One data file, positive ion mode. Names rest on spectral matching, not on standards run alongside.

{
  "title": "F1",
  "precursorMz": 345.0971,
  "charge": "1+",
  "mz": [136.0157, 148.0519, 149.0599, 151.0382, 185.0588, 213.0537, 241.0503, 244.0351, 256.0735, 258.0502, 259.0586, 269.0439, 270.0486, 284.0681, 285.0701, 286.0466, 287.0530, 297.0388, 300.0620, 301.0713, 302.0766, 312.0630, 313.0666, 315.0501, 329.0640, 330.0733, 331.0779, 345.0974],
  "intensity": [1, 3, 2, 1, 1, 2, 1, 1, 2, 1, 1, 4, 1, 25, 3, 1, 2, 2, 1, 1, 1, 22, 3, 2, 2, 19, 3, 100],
  "assignment": ["", "C9H8O2+•", "C9H9O2+ (C9H8O5 lost)", "C8H7O3+ (C10H10O4 lost)", "C12H9O2+ (C6H8O5 lost)", "C13H9O3+ (C5H8O4 lost)", "", "", "", "", "", "C15H9O5+ (C3H8O2 lost)", "", "C16H12O5+•", "", "", "C15H11O6+ (C3H6O lost)", "C16H9O6+ (C2H8O lost)", "", "", "", "C17H12O6+•", "", "C16H11O7+ (C2H6 lost)", "C17H13O7+ (CH4 lost)", "C17H14O7+•", "", "precursor"]
}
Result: Likely formula C18H16O7 ([M+H]+, ion C18H17O7+). Class: Flavonoids. (p = 1.00). Elutes at 4.9 min.
Chance of each structure for C18H16O7 [M+H]+: Cirsilineol, COc1cc(-c2cc(=O)c3c(O)c(OC)c(OC)cc3o2)ccc1O, p=0.50 | Eupatorin, COc1ccc(-c2cc(=O)c3c(O)c(OC)c(OC)cc3o2)cc1O, p=0.31 | other, p=0.19

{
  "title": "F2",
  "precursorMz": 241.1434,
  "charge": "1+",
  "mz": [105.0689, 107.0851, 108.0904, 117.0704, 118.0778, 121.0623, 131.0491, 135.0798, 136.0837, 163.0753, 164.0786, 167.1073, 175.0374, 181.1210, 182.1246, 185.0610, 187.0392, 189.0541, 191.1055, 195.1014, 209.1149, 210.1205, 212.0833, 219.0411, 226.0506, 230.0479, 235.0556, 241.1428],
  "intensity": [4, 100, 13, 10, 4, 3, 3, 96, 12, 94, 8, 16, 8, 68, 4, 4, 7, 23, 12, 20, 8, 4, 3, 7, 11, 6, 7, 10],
  "assignment": ["C8H9+ (C5H12O4 lost)", "C8H11+ (C5H10O4 lost)", "", "C9H9+ (C4H12O4 lost)", "", "", "", "C9H11O+ (C4H10O3 lost)", "", "C10H11O2+ (C3H10O2 lost)", "", "", "", "C11H17O2+ (C2H4O2 lost)", "", "", "", "", "C12H15O2+ (CH6O2 lost)", "C11H15O3+ (C2H6O lost)", "", "", "", "", "", "", "", "precursor"]
}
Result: Likely formula C13H20O4 ([M+H]+, ion C13H21O4+). (p = 0.94). Elutes at 5.5 min.

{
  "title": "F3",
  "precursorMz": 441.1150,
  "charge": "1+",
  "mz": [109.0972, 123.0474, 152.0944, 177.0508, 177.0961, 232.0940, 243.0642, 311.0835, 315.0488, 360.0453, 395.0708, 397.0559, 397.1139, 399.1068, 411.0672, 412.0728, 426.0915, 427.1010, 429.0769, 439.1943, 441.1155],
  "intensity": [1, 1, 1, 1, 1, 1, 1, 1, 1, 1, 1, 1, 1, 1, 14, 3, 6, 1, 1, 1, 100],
  "assignment": ["", "", "", "", "", "", "C14H11O4+ (C7H11NaO5 lost)", "", "", "", "C19H16NaO8+ (C2H6O lost)", "", "", "", "C19H16NaO9+ (C2H6 lost)", "", "C20H19NaO9+•", "", "", "", "precursor"]
}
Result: Likely formula C21H22O9 ([M+Na]+, ion C21H22NaO9+). Class: Flavonoids. (p = 0.93). Elutes at 5.6 min.
Chance of each structure for C21H22O9 [M+Na]+: Natsudaidain, COc1ccc(-c2oc3c(OC)c(OC)c(OC)c(OC)c3c(=O)c2O)cc1OC, p=0.16 | Gardenin A, COc1cc(-c2cc(=O)c3c(O)c(OC)c(OC)c(OC)c3o2)cc(OC)c1OC, p=0.04 | COc1ccc(-c2oc3c(OC)c(OC)c(OC)c(O)c3c(=O)c2OC)cc1OC, p=0.04 | other, p=0.76

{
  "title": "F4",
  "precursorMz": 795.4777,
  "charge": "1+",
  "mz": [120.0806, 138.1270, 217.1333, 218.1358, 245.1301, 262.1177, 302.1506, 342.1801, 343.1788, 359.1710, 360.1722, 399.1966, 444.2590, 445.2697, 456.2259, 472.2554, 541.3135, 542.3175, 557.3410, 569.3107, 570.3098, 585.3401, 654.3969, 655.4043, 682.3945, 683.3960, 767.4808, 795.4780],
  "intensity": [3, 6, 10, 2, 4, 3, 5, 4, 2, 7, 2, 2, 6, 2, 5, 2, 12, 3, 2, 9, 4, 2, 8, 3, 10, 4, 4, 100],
  "assignment": ["C8H10N+", "C9H16N+", "C13H17N2O+", "", "", "", "", "C19H24N3O3+", "", "", "", "", "", "", "C28H30N3O3+", "", "", "", "", "C33H45O8+", "", "", "", "C36H55N4O7+ (C5H8N4O lost)", "C40H52N5O5+ (CH11N3O3 lost)", "", "C40H63N8O7+ (CO lost)", "precursor"]
}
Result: Level 3: C41H62N8O8 | [M+H]+ | CC(C)CC1NC(=O)CNC(=O)CNC(=O)C(Cc2ccccc2)NC(=O)C2CCCN2C(=O)C2CCCN2C(=O)C(CC(C)C)NC(=O)C(CC(C)C)NC1=O or isomer. Class: Carboxylic acids and derivatives. Elutes at 5.8 min.

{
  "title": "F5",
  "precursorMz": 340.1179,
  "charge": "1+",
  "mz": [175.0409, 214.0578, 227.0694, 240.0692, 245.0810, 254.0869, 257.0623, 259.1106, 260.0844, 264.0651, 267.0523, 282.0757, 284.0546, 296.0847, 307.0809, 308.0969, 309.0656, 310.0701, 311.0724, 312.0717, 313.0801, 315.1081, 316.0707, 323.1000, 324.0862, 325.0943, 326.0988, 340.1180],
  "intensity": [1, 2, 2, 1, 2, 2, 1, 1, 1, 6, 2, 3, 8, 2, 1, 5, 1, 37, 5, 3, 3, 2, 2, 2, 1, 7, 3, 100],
  "assignment": ["", "", "C14H11O3+ (C5H7NO2 lost)", "", "C14H13O4+ (C5H5NO lost)", "", "", "", "", "C16H10NO3+ (C3H8O2 lost)", "", "C16H12NO4+ (C3H6O lost)", "C15H10NO5+ (C4H8 lost)", "", "", "", "", "C17H12NO5+ (C2H6 lost)", "", "", "", "", "", "", "", "C18H15NO5+•", "", "precursor"]
}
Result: Likely formula C19H17NO5 ([M+H]+, ion C19H18NO5+). Class: Quinolines and derivatives. (p = 0.94). Elutes at 5.9 min.
Chance of each structure for C19H17NO5 [M+H]+: COc1c(O)ccc2c(=O)c3c(O)cc4c(c3[nH]c12)C=CC(C)(C)O4, p=0.20 | Citracridone III, Cn1c2c(O)c(O)ccc2c(=O)c2c(O)cc3c(c21)C=CC(C)(C)O3, p=0.05 | other, p=0.75

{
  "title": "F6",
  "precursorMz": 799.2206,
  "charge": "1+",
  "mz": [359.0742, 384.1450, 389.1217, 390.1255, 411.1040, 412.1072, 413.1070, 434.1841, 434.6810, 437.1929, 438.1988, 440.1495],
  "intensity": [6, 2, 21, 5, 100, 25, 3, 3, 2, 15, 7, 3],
  "assignment": ["", "", "C20H21O8+", "", "C20H20NaO8+", "", "", "", "", "", "", ""]
}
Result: Ion formula C40H40NaO16+; adduct and structure open. Class: Flavonoids. (p = 0.98). Elutes at 6.0 min.

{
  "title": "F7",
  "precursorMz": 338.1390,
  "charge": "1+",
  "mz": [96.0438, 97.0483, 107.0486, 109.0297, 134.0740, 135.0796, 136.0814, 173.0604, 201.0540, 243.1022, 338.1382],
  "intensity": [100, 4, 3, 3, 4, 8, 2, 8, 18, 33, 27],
  "assignment": ["C5H6NO+", "", "", "", "", "C9H11O+", "", "", "C12H9O3+ (C8H11NO lost)", "", "precursor"]
}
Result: Ion formula C20H20NO4+; adduct and structure open. Class: Benzene and substituted derivatives. (p = 0.97). Elutes at 6.4 min.

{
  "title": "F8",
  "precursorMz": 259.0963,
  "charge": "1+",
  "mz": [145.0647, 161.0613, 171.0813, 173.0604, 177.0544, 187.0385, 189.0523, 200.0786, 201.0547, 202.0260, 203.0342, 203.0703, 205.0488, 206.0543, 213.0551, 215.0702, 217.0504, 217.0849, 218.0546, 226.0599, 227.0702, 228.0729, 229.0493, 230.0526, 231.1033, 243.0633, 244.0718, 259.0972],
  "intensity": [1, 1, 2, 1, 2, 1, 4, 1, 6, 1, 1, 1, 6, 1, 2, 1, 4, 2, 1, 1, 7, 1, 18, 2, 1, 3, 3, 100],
  "assignment": ["C10H9O+ (C5H6O3 lost)", "", "", "", "", "C11H7O3+ (C4H8O lost)", "", "", "C12H9O3+ (C3H6O lost)", "", "C11H7O4+ (C4H8 lost)", "", "", "", "", "C13H11O3+ (C2H4O lost)", "", "", "", "", "C14H11O3+ (CH4O lost)", "", "C13H9O4+ (C2H6 lost)", "", "", "C14H11O4+ (CH4 lost)", "C14H12O4+•", "precursor"]
}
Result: Tentative: Xanthoxyletin (C15H14O4, [M+H]+), COc1c2c(cc3oc(=O)ccc13)OC(C)(C)C=C2, or a close isomer. Class: Phenylpropanoids and polyketides / Coumarins and derivatives. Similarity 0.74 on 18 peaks. Elutes at 8.3 min.

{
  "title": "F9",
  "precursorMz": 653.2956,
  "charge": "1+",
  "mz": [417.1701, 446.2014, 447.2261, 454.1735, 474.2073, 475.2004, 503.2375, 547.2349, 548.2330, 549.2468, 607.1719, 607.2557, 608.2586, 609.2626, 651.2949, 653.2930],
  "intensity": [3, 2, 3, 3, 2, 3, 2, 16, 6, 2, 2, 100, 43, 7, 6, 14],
  "assignment": ["", "", "", "", "", "", "", "", "", "", "", "C35H35N4O6+ (C2H6O lost)", "", "", "", "precursor"]
}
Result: Likely formula C37H40N4O7 ([M+H]+, ion C37H41N4O7+). Class: Tetrapyrroles and derivatives. (p = 0.95). Elutes at 9.1 min.

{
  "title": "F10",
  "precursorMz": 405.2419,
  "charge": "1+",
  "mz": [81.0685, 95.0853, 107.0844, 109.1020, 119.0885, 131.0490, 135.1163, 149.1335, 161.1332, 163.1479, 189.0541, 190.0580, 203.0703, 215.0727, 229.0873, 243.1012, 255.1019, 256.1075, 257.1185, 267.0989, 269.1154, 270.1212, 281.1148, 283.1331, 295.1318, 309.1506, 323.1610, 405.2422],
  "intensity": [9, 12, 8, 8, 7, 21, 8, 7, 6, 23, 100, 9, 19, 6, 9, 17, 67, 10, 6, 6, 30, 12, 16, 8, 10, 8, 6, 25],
  "assignment": ["", "C7H11+", "C8H11+", "", "", "C9H7O+", "C10H15+", "", "", "C12H19+", "C11H9O3+", "", "C12H11O3+", "", "", "C15H15O3+ (C12H18 lost)", "C16H15O3+ (C11H18 lost)", "", "", "", "C17H17O3+ (C10H16 lost)", "", "", "C18H19O3+ (C9H14 lost)", "C19H19O3+ (C8H14 lost)", "", "", "precursor"]
}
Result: Precursor ion composition C27H33O3+; no structure assigned. Elutes at 9.7 min.

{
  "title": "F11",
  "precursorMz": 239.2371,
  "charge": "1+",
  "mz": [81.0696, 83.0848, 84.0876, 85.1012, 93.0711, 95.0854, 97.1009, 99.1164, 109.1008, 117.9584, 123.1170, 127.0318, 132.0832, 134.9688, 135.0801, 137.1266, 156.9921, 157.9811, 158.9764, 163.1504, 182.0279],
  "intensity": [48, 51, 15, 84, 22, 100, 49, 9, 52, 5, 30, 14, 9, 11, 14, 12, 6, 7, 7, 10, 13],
  "assignment": ["C6H9+ (C10H22O lost)", "C6H11+ (C10H20O lost)", "", "C6H13+ (C10H18O lost)", "", "C7H11+ (C9H20O lost)", "C7H13+ (C9H18O lost)", "C7H15+ (C9H16O lost)", "C8H13+ (C8H18O lost)", "", "C9H15+ (C7H16O lost)", "", "", "", "", "", "", "", "", "", ""]
}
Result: Ion formula C16H31O+; adduct and structure open. Class: Fatty Acyls. (p = 1.00). Elutes at 9.9 min.

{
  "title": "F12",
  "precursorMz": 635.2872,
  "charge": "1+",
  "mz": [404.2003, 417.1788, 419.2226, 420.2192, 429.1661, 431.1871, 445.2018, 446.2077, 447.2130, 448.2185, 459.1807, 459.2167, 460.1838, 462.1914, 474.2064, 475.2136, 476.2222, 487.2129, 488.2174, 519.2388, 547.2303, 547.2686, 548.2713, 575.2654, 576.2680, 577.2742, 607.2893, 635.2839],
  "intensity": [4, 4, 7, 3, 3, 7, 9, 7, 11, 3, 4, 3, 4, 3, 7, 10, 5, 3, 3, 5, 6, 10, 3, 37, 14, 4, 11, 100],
  "assignment": ["C29H26NO+", "C25H25N2O4+", "C28H27N4+", "", "", "", "C29H25N4O+ (C8H14O5 lost)", "", "C26H29N3O4+•", "", "", "", "C26H26N3O5+ (C11H13NO lost)", "C27H28NO6+ (C10H11N3 lost)", "C32H28NO3+ (C5H11N3O3 lost)", "", "C32H30NO3+ (C5H9N3O3 lost)", "", "C28H30N3O5+ (C9H9NO lost)", "", "C33H31N4O4+ (C4H8O2 lost)", "C34H35N4O3+ (C3H4O3 lost)", "", "C35H35N4O4+ (C2H4O2 lost)", "", "", "C36H39N4O5+ (CO lost)", "precursor"]
}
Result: Likely formula C37H38N4O6 ([M+H]+, ion C37H39N4O6+). Class: Tetrapyrroles and derivatives. (p = 0.91). Elutes at 10.3 min.

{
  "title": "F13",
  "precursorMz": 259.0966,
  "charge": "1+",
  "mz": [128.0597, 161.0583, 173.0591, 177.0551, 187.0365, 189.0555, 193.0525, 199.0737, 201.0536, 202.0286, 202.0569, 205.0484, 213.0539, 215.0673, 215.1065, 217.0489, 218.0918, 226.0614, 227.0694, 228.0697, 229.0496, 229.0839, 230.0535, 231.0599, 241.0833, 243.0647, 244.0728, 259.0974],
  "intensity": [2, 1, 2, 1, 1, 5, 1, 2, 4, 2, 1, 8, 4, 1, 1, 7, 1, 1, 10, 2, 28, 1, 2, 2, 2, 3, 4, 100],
  "assignment": ["", "C10H9O2+ (C5H6O2 lost)", "C11H9O2+ (C4H6O2 lost)", "", "", "", "", "", "C12H9O3+ (C3H6O lost)", "", "", "", "C13H9O3+ (C2H6O lost)", "", "", "", "", "", "C14H11O3+ (CH4O lost)", "", "C13H9O4+ (C2H6 lost)", "", "", "", "", "C14H11O4+ (CH4 lost)", "C14H12O4+•", "precursor"]
}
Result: Level 3: C15H14O4 | [M+H]+ | Xanthoxyletin or isomer | COc1c2c(cc3oc(=O)ccc13)OC(C)(C)C=C2. Compound class: Phenylpropanoids and polyketides > Coumarins and derivatives. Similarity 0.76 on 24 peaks. Elutes at 11.1 min.

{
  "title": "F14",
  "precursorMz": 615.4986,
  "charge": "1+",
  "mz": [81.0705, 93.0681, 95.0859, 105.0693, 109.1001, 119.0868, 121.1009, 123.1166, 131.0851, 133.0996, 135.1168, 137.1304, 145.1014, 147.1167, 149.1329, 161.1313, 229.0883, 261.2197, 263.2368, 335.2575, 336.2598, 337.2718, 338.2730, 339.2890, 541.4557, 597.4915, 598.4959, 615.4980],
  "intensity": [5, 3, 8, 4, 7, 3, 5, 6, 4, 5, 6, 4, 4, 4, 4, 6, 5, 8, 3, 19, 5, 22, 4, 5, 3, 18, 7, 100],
  "assignment": ["C6H9+", "", "C7H11+", "C8H9+", "C8H13+", "", "C9H13+", "C9H15+", "C10H11+", "", "C10H15+", "", "C11H13+", "C11H15+", "C11H17+", "C12H17+", "", "C18H29O+", "C18H31O+", "C21H35O3+", "", "C21H37O3+", "", "C21H39O3+", "", "", "", "precursor"]
}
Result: Ion formula C39H67O5+; adduct and structure open. Class: Glycerolipids. (p = 1.00). Elutes at 11.5 min.

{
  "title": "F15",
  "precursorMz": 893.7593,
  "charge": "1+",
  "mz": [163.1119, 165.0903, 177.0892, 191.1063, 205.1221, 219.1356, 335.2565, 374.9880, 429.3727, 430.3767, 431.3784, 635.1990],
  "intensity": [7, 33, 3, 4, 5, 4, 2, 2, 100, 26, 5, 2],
  "assignment": ["C11H15O+", "C10H13O2+", "", "", "C13H17O2+", "", "", "", "C29H49O2+", "", "", ""]
}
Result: Ion formula C58H101O6+; adduct and structure open. (p = 0.97). Elutes at 12.4 min.

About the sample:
Organism: Citrus sinensis
Mass spectrometer: maXis 4G
Preparation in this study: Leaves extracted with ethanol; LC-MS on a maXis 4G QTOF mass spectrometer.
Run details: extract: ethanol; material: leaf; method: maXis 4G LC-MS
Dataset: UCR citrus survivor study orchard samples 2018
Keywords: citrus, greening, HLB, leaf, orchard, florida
